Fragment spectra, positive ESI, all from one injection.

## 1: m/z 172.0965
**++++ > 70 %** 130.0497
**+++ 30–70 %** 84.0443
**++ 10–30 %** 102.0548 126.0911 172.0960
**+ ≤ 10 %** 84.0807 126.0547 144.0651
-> Composition C8H14NO3+; not identified further. Likely class: Carboxylic acids and derivatives. Elutes at 3.9 min.
Peak formulas, by exact mass: 84.0443 = C4H6NO+ loss of C4H8O2; 84.0807 = C5H10N+ loss of C3H4O3; 102.0548 = C4H8NO2+ loss of C4H6O; 126.0911 = C7H12NO+ loss of CH2O2; 130.0497 = C5H8NO3+ loss of C3H6; 172.0960 = precursor

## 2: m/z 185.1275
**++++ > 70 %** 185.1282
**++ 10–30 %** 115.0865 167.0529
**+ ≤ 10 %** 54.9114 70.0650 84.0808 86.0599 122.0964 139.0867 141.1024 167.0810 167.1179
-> Composition C9H17N2O2+; not identified further. Elutes at 3.9 min.
Peak formulas, by exact mass: 70.0650 = C4H8N+; 84.0808 = C5H10N+; 86.0599 = C4H8NO+ loss of C5H9NO; 115.0865 = C5H11N2O+ loss of C4H6O; 122.0964 = C8H12N+ loss of CH5NO2; 139.0867 = C7H11N2O+ loss of C2H6O; 141.1024 = C7H13N2O+ loss of C2H4O; 167.1179 = C9H15N2O+ loss of H2O; 185.1282 = precursor

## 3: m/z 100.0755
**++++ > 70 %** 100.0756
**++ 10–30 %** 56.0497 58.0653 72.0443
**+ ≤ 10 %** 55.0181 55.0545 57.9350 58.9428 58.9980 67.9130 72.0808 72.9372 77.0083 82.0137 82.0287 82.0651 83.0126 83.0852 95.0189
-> Composition C5H10NO+; not identified further. Elutes at 4.0 min.
Peak formulas, by exact mass: 55.0181 = C3H3O+ loss of C2H7N; 55.0545 = C4H7+ loss of CH3NO; 56.0497 = C3H6N+ loss of C2H4O; 58.0653 = C3H8N+ loss of C2H2O; 72.0443 = C3H6NO+ loss of C2H4; 72.0808 = C4H10N+ loss of CO; 82.0651 = C5H8N+ loss of H2O; 100.0756 = precursor

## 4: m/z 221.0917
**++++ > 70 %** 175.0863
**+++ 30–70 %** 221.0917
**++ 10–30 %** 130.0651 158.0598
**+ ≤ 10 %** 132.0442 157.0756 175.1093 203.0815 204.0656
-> Ion C11H13N2O3+, likely [M+H]+ of C11H12N2O3; structure open. Elutes at 4.0 min.
Peak formulas, by exact mass: 130.0651 = C9H8N+ loss of C2H5NO3; 158.0598 = C10H8NO+ loss of CH5NO2; 175.0863 = C10H11N2O+ loss of CH2O2; 203.0815 = C11H11N2O2+ loss of H2O; 221.0917 = precursor
Structure candidates for C11H12N2O3 [M+H]+, most likely first: Oxindolylalanine, NC(CC1C(=O)Nc2ccccc21)C(=O)O: 0.38; O=C(O)C1CC2c3ccccc3NOC2N1: 0.04; 2-(3-amino-2-oxo-3,4-dihydro-1H-quinolin-4-yl)acetic acid, NC1C(=O)Nc2ccccc2C1CC(=O)O: 0.04; O=C(O)C1CC2(O)c3ccccc3NC2N1: 0.03; not listed: 0.51

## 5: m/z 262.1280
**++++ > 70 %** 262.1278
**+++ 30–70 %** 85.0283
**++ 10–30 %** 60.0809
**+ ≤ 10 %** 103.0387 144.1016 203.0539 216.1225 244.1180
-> Fragments are those of a acylcarnitine. Mass fits CAR 4:1;O2, C11H19NO6, as [M+H]+. Elutes at 4.1 min.
Peak formulas, by exact mass: 60.0809 = C3H10N+; 85.0283 = C4H5O2+; 103.0387 = C4H7O3+; 144.1016 = C7H14NO2+; 203.0539 = C8H11O6+ loss of C3H9N; 216.1225 = C10H18NO4+ loss of CH2O2; 244.1180 = C11H18NO5+ loss of H2O; 262.1278 = precursor

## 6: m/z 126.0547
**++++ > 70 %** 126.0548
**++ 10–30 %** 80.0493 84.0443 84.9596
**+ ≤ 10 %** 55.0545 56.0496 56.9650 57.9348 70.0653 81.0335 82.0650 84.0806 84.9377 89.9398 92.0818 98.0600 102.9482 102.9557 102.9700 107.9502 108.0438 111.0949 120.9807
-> Composition C6H8NO2+; not identified further. Elutes at 4.3 min.
Peak formulas, by exact mass: 55.0545 = C4H7+ loss of C2HNO2; 56.0496 = C3H6N+ loss of C3H2O2; 70.0653 = C4H8N+ loss of C2O2; 80.0493 = C5H6N+ loss of CH2O2; 81.0335 = C5H5O+ loss of CH3NO; 82.0650 = C5H8N+ loss of CO2; 84.0443 = C4H6NO+ loss of C2H2O; 98.0600 = C5H8NO+ loss of CO; 108.0438 = C6H6NO+ loss of H2O; 126.0548 = precursor

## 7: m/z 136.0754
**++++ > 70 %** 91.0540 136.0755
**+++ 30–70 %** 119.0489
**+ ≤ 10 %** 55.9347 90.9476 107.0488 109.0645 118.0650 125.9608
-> Composition C8H10NO+; not identified further. May be an in-source fragment. Elutes at 4.3 min.
Peak formulas, by exact mass: 91.0540 = C7H7+ loss of CH3NO; 118.0650 = C8H8N+ loss of H2O; 119.0489 = C8H7O+ loss of NH3; 136.0755 = precursor

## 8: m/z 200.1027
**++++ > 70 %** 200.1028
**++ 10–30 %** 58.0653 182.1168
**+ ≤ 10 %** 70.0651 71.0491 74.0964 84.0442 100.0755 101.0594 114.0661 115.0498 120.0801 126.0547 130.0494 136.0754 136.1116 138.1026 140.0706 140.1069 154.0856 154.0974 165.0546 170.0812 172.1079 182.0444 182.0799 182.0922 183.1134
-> Composition C8H14N3O3+; not identified further. Elutes at 4.4 min.
Peak formulas, by exact mass: 58.0653 = C3H8N+; 70.0651 = C4H8N+; 71.0491 = C4H7O+; 74.0964 = C4H12N+; 84.0442 = C4H6NO+; 100.0755 = C5H10NO+; 101.0594 = C5H9O2+ loss of C3H5N3O; 114.0661 = C4H8N3O+ loss of C4H6O2; 115.0498 = C4H7N2O2+ loss of C4H7NO; 126.0547 = C6H8NO2+ loss of C2H6N2O; 130.0494 = C5H8NO3+ loss of C3H6N2; 138.1026 = C7H12N3+ loss of CH2O3; 140.0706 = C7H10NO2+ loss of CH4N2O; 154.0974 = C7H12N3O+ loss of CH2O2; 172.1079 = C7H14N3O2+ loss of CO; 182.0922 = C8H12N3O2+ loss of H2O; 200.1028 = precursor

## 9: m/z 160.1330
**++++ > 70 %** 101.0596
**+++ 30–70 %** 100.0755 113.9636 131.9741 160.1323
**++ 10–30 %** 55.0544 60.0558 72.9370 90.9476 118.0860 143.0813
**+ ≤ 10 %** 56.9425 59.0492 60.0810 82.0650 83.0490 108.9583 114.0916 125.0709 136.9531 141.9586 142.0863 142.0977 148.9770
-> Composition C8H18NO2+; not identified further. Elutes at 4.4 min.
Peak formulas, by exact mass: 55.0544 = C4H7+; 60.0810 = C3H10N+; 83.0490 = C5H7O+ loss of C3H11NO; 100.0755 = C5H10NO+ loss of C3H8O; 101.0596 = C5H9O2+ loss of C3H9N; 118.0860 = C5H12NO2+ loss of C3H6; 160.1323 = precursor

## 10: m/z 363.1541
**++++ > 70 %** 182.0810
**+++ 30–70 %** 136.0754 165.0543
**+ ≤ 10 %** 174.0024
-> Composition C18H23N2O6+; not identified further. Likely class: Carboxylic acids and derivatives. Elutes at 4.5 min.
Peak formulas, by exact mass: 136.0754 = C8H10NO+; 165.0543 = C9H9O3+; 174.0024 = C5H4NO6+; 182.0810 = C9H12NO3+

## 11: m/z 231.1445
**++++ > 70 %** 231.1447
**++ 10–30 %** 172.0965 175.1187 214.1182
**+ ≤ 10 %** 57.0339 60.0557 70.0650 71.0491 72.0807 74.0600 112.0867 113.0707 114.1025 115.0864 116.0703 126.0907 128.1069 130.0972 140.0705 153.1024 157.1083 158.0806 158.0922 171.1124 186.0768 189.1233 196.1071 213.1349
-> Ion C9H19N4O3+, likely [M+H]+ of C9H18N4O3; structure open. Likely class: Carboxylic acids and derivatives. Elutes at 4.6 min.
Peak formulas, by exact mass: 70.0650 = C4H8N+; 72.0807 = C4H10N+; 74.0600 = C3H8NO+; 112.0867 = C5H10N3+; 113.0707 = C5H9N2O+; 114.1025 = C5H12N3+; 115.0864 = C5H11N2O+; 116.0703 = C5H10NO2+; 126.0907 = C7H12NO+; 128.1069 = C7H14NO+; 130.0972 = C5H12N3O+; 140.0705 = C7H10NO2+ loss of C2H9N3O; 153.1024 = C8H13N2O+ loss of CH6N2O2; 158.0806 = C7H12NO3+ loss of C2H7N3; 158.0922 = C6H12N3O2+ loss of C3H7NO; 171.1124 = C8H15N2O2+ loss of CH4N2O; 172.0965 = C8H14NO3+ loss of CH5N3; 175.1187 = C6H15N4O2+ loss of C3H4O; 196.1071 = C9H14N3O2+ loss of H2O + NH3; 213.1349 = C9H17N4O2+ loss of H2O; 214.1182 = C9H16N3O3+ loss of NH3; 231.1447 = precursor

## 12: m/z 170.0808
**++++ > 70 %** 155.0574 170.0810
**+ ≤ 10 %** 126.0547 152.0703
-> Ion C8H12NO3+, likely [M+H]+ of C8H11NO3; structure open. Elutes at 4.7 min.
Peak formulas, by exact mass: 152.0703 = C8H10NO2+ loss of H2O; 155.0574 = C7H9NO3+•; 170.0810 = precursor

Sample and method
Organism or sample type: Homo sapiens
Sample metadata: method: LC-MS/MS positive, data-dependent MS2 setting IE2; treatment: omnivore diet; extract: wet; material: stool
Title: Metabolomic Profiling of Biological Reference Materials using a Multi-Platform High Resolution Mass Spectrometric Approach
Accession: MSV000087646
